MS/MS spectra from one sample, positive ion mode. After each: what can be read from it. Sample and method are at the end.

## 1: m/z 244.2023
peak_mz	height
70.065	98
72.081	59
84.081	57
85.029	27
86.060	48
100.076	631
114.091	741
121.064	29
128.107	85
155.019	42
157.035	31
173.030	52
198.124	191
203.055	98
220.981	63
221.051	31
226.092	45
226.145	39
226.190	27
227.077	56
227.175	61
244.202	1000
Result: The ion is C12H26N3O2+. Estimated probability 1.00. Observed at 0.4 min.
Fragment ions: 70.065 C4H8N+; 72.081 C4H10N+; 84.081 C5H10N+; 86.060 C4H8NO+; 100.076 C5H10NO+; 114.091 C6H12NO+; 128.107 C7H14NO+; 227.175 C12H23N2O2+ (NH3 lost); 244.202 C12H26N3O2+ precursor

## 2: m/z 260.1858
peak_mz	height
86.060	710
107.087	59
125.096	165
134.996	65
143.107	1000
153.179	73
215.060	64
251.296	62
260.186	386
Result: The ion is C13H26NO4+. Estimated probability 0.99. Observed at 1.1 min.
Fragment ions: 86.060 C4H8NO+; 107.087 C8H11+; 125.096 C8H13O+; 143.107 C8H15O2+; 260.186 C13H26NO4+ precursor

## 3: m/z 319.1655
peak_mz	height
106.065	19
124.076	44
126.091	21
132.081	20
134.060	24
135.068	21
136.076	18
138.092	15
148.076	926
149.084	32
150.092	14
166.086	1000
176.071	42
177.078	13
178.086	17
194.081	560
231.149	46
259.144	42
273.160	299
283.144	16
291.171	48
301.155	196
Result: C17H23N2O4+; most likely C17H22N2O4 as [M+H]+. No structure assigned. Estimated probability 0.95. Observed at 3.2 min.
Fragment ions: 124.076 C7H10NO+; 148.076 C9H10NO+; 166.086 C9H12NO2+; 176.071 C10H10NO2+; 194.081 C10H12NO3+; 231.149 C14H19N2O+ (C3H4O3 lost); 259.144 C15H19N2O2+ (C2H4O2 lost); 273.160 C16H21N2O2+ (CH2O2 lost); 291.171 C16H23N2O3+ (CO lost); 301.155 C17H21N2O3+ (H2O lost)

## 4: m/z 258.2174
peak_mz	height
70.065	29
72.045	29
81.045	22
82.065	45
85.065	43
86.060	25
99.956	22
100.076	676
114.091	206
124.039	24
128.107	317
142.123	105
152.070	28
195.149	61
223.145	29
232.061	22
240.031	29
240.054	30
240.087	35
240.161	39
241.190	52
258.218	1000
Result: C13H28N3O2+; most likely C13H27N3O2 as [M+H]+. No structure assigned. Estimated probability 0.83. Observed at 0.6 min.
Structure candidates for C13H27N3O2 [M+H]+, most likely first: CCCC(=O)NCCCCNCCCNC(C)=O (in silico) 12%; CCCC(=O)NCCCNCCCCNC(C)=O (in silico) 7%; none of these 81%
Fragment ions: 70.065 C4H8N+; 72.045 C3H6NO+; 82.065 C5H8N+; 85.065 C5H9O+; 100.076 C5H10NO+; 114.091 C6H12NO+; 128.107 C7H14NO+; 142.123 C8H16NO+; 195.149 C11H19N2O+ (C2H9NO lost); 241.190 C13H25N2O2+ (NH3 lost); 258.218 C13H28N3O2+ precursor

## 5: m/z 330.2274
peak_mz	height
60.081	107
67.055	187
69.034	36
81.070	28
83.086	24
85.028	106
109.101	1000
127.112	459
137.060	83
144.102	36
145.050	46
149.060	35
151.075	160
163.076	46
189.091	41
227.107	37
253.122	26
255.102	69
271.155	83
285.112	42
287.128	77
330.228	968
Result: C17H32NO5+; most likely C17H31NO5 as [M+H]+. No structure assigned. Estimated probability 0.87. Observed at 3.2 min.
Fragment ions: 60.081 C3H10N+; 67.055 C5H7+; 85.028 C4H5O2+; 109.101 C8H13+; 127.112 C8H15O+; 137.060 C8H9O2+; 145.050 C6H9O4+; 151.075 C9H11O2+; 163.076 C10H11O2+; 271.155 C14H23O5+ (C3H9N lost); 330.228 C17H32NO5+ precursor

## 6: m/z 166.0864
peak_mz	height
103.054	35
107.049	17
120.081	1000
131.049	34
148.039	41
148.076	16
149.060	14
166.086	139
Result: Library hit: Phenylalanine; C9H11NO2; [M+H]+; NC(Cc1ccccc1)C(=O)O. Observed at 0.4 min.
Fragment ions: 103.054 C8H7+ (CH5NO2 lost); 107.049 C7H7O+ (C2H5NO lost); 120.081 C8H10N+ (CH2O2 lost); 131.049 C9H7O+ (H2O + NH3 lost); 149.060 C9H9O2+ (NH3 lost); 166.086 C9H12NO2+ precursor

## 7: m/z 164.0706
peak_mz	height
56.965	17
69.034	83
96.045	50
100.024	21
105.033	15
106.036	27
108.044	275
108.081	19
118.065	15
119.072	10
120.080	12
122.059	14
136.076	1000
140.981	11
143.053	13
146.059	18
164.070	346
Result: The ion is C9H10NO2+. Estimated probability 0.99. Observed at 2.0 min.
Structure candidates for C9H11NO3 [M+H-H2O]+, most likely first: 4-(2-methylidene-5-oxopyrrol-1-yl)butanoic acid, C=C1C=CC(=O)N1CCCC(=O)O 18%; 4-(2-Formyl-1H-pyrrol-1-yl)butanoic acid, O=Cc1cccn1CCCC(=O)O 4%; none of these 78%
Fragment ions: 69.034 C4H5O+ (C5H5NO lost); 96.045 C5H6NO+ (C4H4O lost); 108.044 C6H6NO+ (C3H4O lost); 136.076 C8H10NO+ (CO lost); 164.070 C9H10NO2+ precursor

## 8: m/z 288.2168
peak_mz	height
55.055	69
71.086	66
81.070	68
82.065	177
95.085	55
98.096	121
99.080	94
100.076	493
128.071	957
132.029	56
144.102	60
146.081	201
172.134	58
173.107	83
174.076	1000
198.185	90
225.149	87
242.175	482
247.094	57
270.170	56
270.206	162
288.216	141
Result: The ion is C15H30NO4+. Estimated probability 0.98. Observed at 2.9 min.
Fragment ions: 55.055 C4H7+; 71.086 C5H11+; 81.070 C6H9+; 82.065 C5H8N+; 95.085 C7H11+; 98.096 C6H12N+; 99.080 C6H11O+; 100.076 C5H10NO+; 128.071 C6H10NO2+; 132.029 C4H6NO4+; 144.102 C7H14NO2+; 146.081 C6H12NO3+; 172.134 C9H18NO2+; 174.076 C7H12NO4+; 198.185 C12H24NO+ (C3H6O3 lost); 225.149 C13H21O3+ (C2H9NO lost); 242.175 C13H24NO3+ (C2H6O lost); 270.206 C15H28NO3+ (H2O lost); 288.216 C15H30NO4+ precursor

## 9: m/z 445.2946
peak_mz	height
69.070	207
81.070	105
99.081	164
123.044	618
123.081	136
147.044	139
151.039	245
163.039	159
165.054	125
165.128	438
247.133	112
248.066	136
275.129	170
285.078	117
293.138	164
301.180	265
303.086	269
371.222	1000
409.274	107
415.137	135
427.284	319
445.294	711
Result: The ion is C27H41O5+. Estimated probability 1.00. Observed at 2.8 min.
Fragment ions: 69.070 C5H9+; 81.070 C6H9+; 99.081 C6H11O+; 123.044 C7H7O2+; 123.081 C8H11O+; 147.044 C9H7O2+; 151.039 C8H7O3+; 163.039 C9H7O3+; 165.054 C9H9O3+; 165.128 C11H17O+; 247.133 C15H19O3+; 275.129 C16H19O4+; 293.138 C16H21O5+; 301.180 C19H25O3+; 371.222 C23H31O4+ (C4H10O lost); 409.274 C27H37O3+ (2 H2O lost); 427.284 C27H39O4+ (H2O lost); 445.294 C27H41O5+ precursor

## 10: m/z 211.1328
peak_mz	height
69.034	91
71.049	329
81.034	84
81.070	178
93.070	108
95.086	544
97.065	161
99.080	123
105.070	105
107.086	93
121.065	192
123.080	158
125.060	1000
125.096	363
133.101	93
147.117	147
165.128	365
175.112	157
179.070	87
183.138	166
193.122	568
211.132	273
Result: Level 3: related to the [M+H-H2O]+ ion of 5-(6-Methyl-6-hydroxyheptyl)furan-2(5H)-one, CC(C)(O)CCCCCC1C=CC(=O)O1, with +O (+15.9949 Da). That gives C12H19O3+. The scaffold is a hypothesis. Observed at 2.6 min.
Fragment ions: 71.049 C4H7O+; 81.070 C6H9+; 93.070 C7H9+; 95.086 C7H11+; 97.065 C6H9O+; 99.080 C6H11O+; 105.070 C8H9+; 107.086 C8H11+; 121.065 C8H9O+ (C4H10O2 lost); 123.080 C8H11O+ (C4H8O2 lost); 125.060 C7H9O2+ (C5H10O lost); 125.096 C8H13O+ (C4H6O2 lost); 133.101 C10H13+ (C2H6O3 lost); 147.117 C11H15+ (CH2O2 + H2O lost); 165.128 C11H17O+ (CH2O2 lost); 175.112 C12H15O+ (2 H2O lost); 193.122 C12H17O2+ (H2O lost); 211.132 C12H19O3+ precursor

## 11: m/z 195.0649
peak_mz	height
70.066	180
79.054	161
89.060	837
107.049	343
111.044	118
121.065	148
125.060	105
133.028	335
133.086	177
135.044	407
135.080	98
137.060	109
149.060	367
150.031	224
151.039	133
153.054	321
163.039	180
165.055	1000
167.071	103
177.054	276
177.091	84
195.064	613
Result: Level 4: C10H11O4+. Observed at 0.8 min.
Fragment ions: 79.054 C6H7+; 107.049 C7H7O+ (C3H4O3 lost); 111.044 C6H7O2+ (C4H4O2 lost); 121.065 C8H9O+ (C2H2O3 lost); 125.060 C7H9O2+ (C3H2O2 lost); 133.028 C8H5O2+ (C2H6O2 lost); 135.044 C8H7O2+ (C2H4O2 lost); 137.060 C8H9O2+ (C2H2O2 lost); 149.060 C9H9O2+ (CH2O2 lost); 150.031 C8H6O3+•; 151.039 C8H7O3+ (C2H4O lost); 153.054 C8H9O3+ (C2H2O lost); 163.039 C9H7O3+ (CH4O lost); 165.055 C9H9O3+ (CH2O lost); 167.071 C9H11O3+ (CO lost); 177.054 C10H9O3+ (H2O lost); 195.064 C10H11O4+ precursor

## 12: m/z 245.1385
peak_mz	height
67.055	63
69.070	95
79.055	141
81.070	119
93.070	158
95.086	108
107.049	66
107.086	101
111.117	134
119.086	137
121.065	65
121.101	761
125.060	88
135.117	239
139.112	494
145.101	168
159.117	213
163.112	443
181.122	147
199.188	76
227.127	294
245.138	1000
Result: C12H21O5+; most likely C12H20O5 as [M+H]+. No structure assigned. Estimated probability 0.92. Observed at 3.0 min.
Structure candidates for C12H20O5 [M+H]+, most likely first: Pandangolide 1a, CC1CCCCCC(O)C(=O)C(O)CC(=O)O1 9%; 6-[5-(carboxymethyl)oxolan-2-yl]hexanoic acid, O=C(O)CCCCCC1CCC(CC(=O)O)O1 5%; O=C(O)CCCCCCCC1OC(=O)CC1O 3%; none of these 83%
Fragment ions: 67.055 C5H7+; 69.070 C5H9+; 79.055 C6H7+; 81.070 C6H9+; 93.070 C7H9+; 95.086 C7H11+; 107.049 C7H7O+; 107.086 C8H11+; 111.117 C8H15+; 119.086 C9H11+; 121.065 C8H9O+; 121.101 C9H13+; 125.060 C7H9O2+; 135.117 C10H15+; 139.112 C9H15O+; 145.101 C11H13+; 163.112 C11H15O+ (CH6O4 lost); 181.122 C11H17O2+ (CH2O2 + H2O lost); 227.127 C12H19O4+ (H2O lost); 245.138 C12H21O5+ precursor

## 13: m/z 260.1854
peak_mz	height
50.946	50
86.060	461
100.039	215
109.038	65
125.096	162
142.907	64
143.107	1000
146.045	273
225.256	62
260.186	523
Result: The ion is C13H26NO4+. Estimated probability 0.94. Observed at 1.7 min.
Fragment ions: 86.060 C4H8NO+; 100.039 C4H6NO2+; 125.096 C8H13O+; 143.107 C8H15O2+; 146.045 C5H8NO4+; 260.186 C13H26NO4+ precursor

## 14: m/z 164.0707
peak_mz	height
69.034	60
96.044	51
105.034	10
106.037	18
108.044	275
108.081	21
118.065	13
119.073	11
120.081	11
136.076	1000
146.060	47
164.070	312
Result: The ion is C9H10NO2+. Estimated probability 0.99. Observed at 0.7 min.
Structure candidates for C9H11NO3 [M+H-H2O]+, most likely first: 4-(2-methylidene-5-oxopyrrol-1-yl)butanoic acid, C=C1C=CC(=O)N1CCCC(=O)O 18%; 4-(2-Formyl-1H-pyrrol-1-yl)butanoic acid, O=Cc1cccn1CCCC(=O)O 4%; none of these 78%
Fragment ions: 69.034 C4H5O+ (C5H5NO lost); 96.044 C5H6NO+ (C4H4O lost); 108.044 C6H6NO+ (C3H4O lost); 136.076 C8H10NO+ (CO lost); 146.060 C9H8NO+ (H2O lost); 164.070 C9H10NO2+ precursor

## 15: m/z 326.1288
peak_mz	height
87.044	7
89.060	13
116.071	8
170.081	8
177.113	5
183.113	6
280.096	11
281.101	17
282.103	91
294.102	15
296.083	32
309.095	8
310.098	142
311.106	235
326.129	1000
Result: The ion is C21H16N3O+. Estimated probability 0.97. Observed at 2.9 min.
Structure candidates for C21H15N3O [M+H]+, most likely first: COc1c(C#N)c2c3ccccc3n(C)c2c2[nH]c3ccccc3c12 27%; 6-Cyano-5-methoxy-12-methylindolo(2,3-a)carbazole, COc1c(C#N)c2c3ccccc3[nH]c2c2c1c1ccccc1n2C 26%; 6-isocyano-5-methoxy-12-methyl-11H-indolo[2,3-a]carbazole, [C-]#[N+]c1c(OC)c2c3ccccc3n(C)c2c2[nH]c3ccccc3c12 3%; none of these 44%
Fragment ions: 282.103 C19H12N3+ (C2H4O lost); 294.102 C20H12N3+ (CH4O lost); 296.083 C19H10N3O+ (C2H6 lost); 310.098 C20H12N3O+ (CH4 lost); 311.106 C20H13N3O+•; 326.129 C21H16N3O+ precursor

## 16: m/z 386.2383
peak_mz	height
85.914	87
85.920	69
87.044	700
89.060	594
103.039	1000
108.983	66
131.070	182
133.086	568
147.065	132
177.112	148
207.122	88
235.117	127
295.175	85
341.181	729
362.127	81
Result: C16H36NO9+; most likely C16H32O9 as [M+NH4]+. No structure assigned. Estimated probability 0.95. Observed at 2.1 min.
Structure candidates for C16H32O9 [M+NH4]+, most likely first: CCOC(=O)COCCOCCOCCOCCOCCOCCO 14%; none of these 86%
Fragment ions: 87.044 C4H7O2+; 89.060 C4H9O2+; 103.039 C4H7O3+; 131.070 C6H11O3+; 133.086 C6H13O3+; 147.065 C6H11O4+; 177.112 C8H17O4+; 207.122 C9H19O5+; 295.175 C13H27O7+ (C3H9NO2 lost); 341.181 C14H29O9+ (C2H7N lost)

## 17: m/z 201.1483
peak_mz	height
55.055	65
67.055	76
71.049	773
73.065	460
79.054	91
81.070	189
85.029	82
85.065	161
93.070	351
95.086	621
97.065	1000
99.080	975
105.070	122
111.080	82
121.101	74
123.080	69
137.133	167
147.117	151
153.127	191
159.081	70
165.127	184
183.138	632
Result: C11H21O3+; most likely C11H20O3 as [M+H]+. No structure assigned. Estimated probability 0.88. Observed at 2.1 min.
Fragment ions: 55.055 C4H7+; 67.055 C5H7+; 71.049 C4H7O+; 73.065 C4H9O+; 79.054 C6H7+; 81.070 C6H9+; 85.029 C4H5O2+; 85.065 C5H9O+; 93.070 C7H9+; 95.086 C7H11+; 97.065 C6H9O+; 99.080 C6H11O+; 105.070 C8H9+ (C3H12O3 lost); 111.080 C7H11O+ (C4H10O2 lost); 121.101 C9H13+ (C2H8O3 lost); 123.080 C8H11O+ (C3H10O2 lost); 137.133 C10H17+ (CH2O2 + H2O lost); 147.117 C11H15+ (3 H2O lost); 153.127 C10H17O+ (CH4O2 lost); 165.127 C11H17O+ (2 H2O lost); 183.138 C11H19O2+ (H2O lost)

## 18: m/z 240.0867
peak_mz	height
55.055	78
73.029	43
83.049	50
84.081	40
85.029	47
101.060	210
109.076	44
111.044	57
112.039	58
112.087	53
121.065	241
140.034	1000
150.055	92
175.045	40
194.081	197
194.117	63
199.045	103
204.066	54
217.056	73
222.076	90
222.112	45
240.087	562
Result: C11H14NO5+; most likely C11H13NO5 as [M+H]+. No structure assigned. Estimated probability 0.91. Observed at 0.4 min.
Fragment ions: 55.055 C4H7+; 73.029 C3H5O2+; 83.049 C5H7O+; 84.081 C5H10N+; 85.029 C4H5O2+; 101.060 C5H9O2+; 111.044 C6H7O2+; 112.039 C5H6NO2+; 121.065 C8H9O+; 140.034 C6H6NO3+; 150.055 C8H8NO2+ (C3H6O3 lost); 194.081 C10H12NO3+ (CH2O2 lost); 204.066 C11H10NO3+ (2 H2O lost); 222.076 C11H12NO4+ (H2O lost); 240.087 C11H14NO5+ precursor

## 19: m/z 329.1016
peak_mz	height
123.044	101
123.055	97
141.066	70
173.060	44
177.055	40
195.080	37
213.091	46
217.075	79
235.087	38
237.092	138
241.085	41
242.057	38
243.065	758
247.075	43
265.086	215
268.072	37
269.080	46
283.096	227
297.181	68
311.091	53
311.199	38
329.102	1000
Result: C18H17O6+; most likely C18H16O6 as [M+H]+. No structure assigned. Estimated probability 0.80. Observed at 2.5 min.
Fragment ions: 123.044 C7H7O2+; 173.060 C11H9O2+; 177.055 C10H9O3+; 195.080 C14H11O+; 213.091 C14H13O2+; 237.092 C16H13O2+ (C2H4O4 lost); 241.085 C15H13O3+ (C3H4O3 lost); 243.065 C14H11O4+ (C4H6O2 lost); 247.075 C17H11O2+ (CH6O4 lost); 265.086 C17H13O3+ (CH2O2 + H2O lost); 269.080 C16H13O4+ (C2H4O2 lost); 283.096 C17H15O4+ (CH2O2 lost); 311.091 C18H15O5+ (H2O lost); 329.102 C18H17O6+ precursor

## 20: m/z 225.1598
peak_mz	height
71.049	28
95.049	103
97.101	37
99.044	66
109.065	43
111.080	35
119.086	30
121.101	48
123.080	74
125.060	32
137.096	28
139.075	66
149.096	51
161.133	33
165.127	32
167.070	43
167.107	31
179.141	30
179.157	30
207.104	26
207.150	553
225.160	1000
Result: C12H21N2O2+; most likely C12H20N2O2 as [M+H]+. No structure assigned. Estimated probability 0.99. Observed at 2.3 min.
Fragment ions: 71.049 C4H7O+; 95.049 C6H7O+; 97.101 C7H13+; 99.044 C5H7O2+; 109.065 C7H9O+; 111.080 C7H11O+; 119.086 C9H11+; 121.101 C9H13+; 123.080 C8H11O+; 125.060 C7H9O2+; 137.096 C9H13O+ (C3H8N2O lost); 139.075 C8H11O2+ (C4H10N2 lost); 149.096 C10H13O+ (C2H8N2O lost); 165.127 C11H17O+ (CH4N2O lost); 167.107 C10H15O2+ (C2H6N2 lost); 207.150 C12H19N2O+ (H2O lost); 225.160 C12H21N2O2+ precursor

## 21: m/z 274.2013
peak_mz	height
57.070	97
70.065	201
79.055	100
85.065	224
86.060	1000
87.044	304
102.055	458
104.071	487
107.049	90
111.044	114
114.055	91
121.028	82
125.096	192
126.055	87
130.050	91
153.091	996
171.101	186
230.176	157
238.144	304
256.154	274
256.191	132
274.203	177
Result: C14H28NO4+; most likely C14H27NO4 as [M+H]+. No structure assigned. Estimated probability 0.82. Observed at 2.6 min.
Fragment ions: 57.070 C4H9+; 70.065 C4H8N+; 79.055 C6H7+; 85.065 C5H9O+; 86.060 C4H8NO+; 87.044 C4H7O2+; 102.055 C4H8NO2+; 104.071 C4H10NO2+; 107.049 C7H7O+; 111.044 C6H7O2+; 114.055 C5H8NO2+; 121.028 C7H5O2+; 125.096 C8H13O+; 126.055 C6H8NO2+; 130.050 C5H8NO3+; 171.101 C9H15O3+; 230.176 C12H24NO3+ (C2H4O lost); 256.191 C14H26NO3+ (H2O lost); 274.203 C14H28NO4+ precursor

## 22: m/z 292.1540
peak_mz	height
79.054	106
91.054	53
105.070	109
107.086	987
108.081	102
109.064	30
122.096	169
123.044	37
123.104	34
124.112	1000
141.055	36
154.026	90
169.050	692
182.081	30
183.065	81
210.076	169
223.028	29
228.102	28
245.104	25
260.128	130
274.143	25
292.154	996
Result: The ion is C16H22NO4+. Estimated probability 0.99. Observed at 2.4 min.
Fragment ions: 79.054 C6H7+; 91.054 C7H7+; 105.070 C8H9+; 107.086 C8H11+; 108.081 C7H10N+; 122.096 C8H12N+; 124.112 C8H14N+; 169.050 C8H9O4+; 183.065 C9H11O4+; 210.076 C10H12NO4+ (C6H10 lost); 260.128 C15H18NO3+ (CH4O lost); 292.154 C16H22NO4+ precursor

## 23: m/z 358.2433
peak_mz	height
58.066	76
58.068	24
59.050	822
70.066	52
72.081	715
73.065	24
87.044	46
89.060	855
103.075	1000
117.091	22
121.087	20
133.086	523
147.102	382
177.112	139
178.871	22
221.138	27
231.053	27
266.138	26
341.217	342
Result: The ion is C15H36NO8+. Estimated probability 1.00. Observed at 2.5 min.
Fragment ions: 59.050 C3H7O+; 87.044 C4H7O2+; 89.060 C4H9O2+; 103.075 C5H11O2+; 133.086 C6H13O3+; 147.102 C7H15O3+; 177.112 C8H17O4+; 341.217 C15H33O8+ (NH3 lost)

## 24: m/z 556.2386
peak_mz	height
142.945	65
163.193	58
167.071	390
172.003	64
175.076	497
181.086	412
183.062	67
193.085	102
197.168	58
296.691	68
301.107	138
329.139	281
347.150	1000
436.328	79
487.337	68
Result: C26H38NO12+; most likely C26H34O12 as [M+NH4]+. No structure assigned. Estimated probability 0.92. Observed at 2.4 min.
Fragment ions: 167.071 C9H11O3+; 175.076 C11H11O2+; 181.086 C10H13O3+; 193.085 C11H13O3+; 301.107 C17H17O5+; 329.139 C19H21O5+; 347.150 C19H23O6+

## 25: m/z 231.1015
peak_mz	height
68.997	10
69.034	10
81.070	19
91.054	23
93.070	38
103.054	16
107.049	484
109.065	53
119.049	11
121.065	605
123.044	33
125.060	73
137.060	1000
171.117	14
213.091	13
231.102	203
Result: The ion is C14H15O3+. Likely class: Stilbenes. Estimated probability 1.00. Observed at 3.2 min.
Fragment ions: 107.049 C7H7O+; 109.065 C7H9O+; 121.065 C8H9O+; 125.060 C7H9O2+; 137.060 C8H9O2+ (C6H6O lost); 231.102 C14H15O3+ precursor

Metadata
Organism or sample type: Homo sapiens
Acquired on: Q Exactive
Study design: Swab samples from skin, nasal cavity, saliva and stool of a single patient with a Staphylococcus aureus device infection were profiled by untargeted metabolomics during bacteriophage therapy added to antibiotics. The design follows the patient over time to see whether metabolite profiles change during therapy.
Method: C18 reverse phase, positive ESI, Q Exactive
Time: day 20
Material: feces swab
Clinical group: Staphylococcus aureus device infection
Treatment: bacteriophage therapy with antibiotics
Extract: ethanol-water (9:1)
Dataset: Bacteriophage
Keywords: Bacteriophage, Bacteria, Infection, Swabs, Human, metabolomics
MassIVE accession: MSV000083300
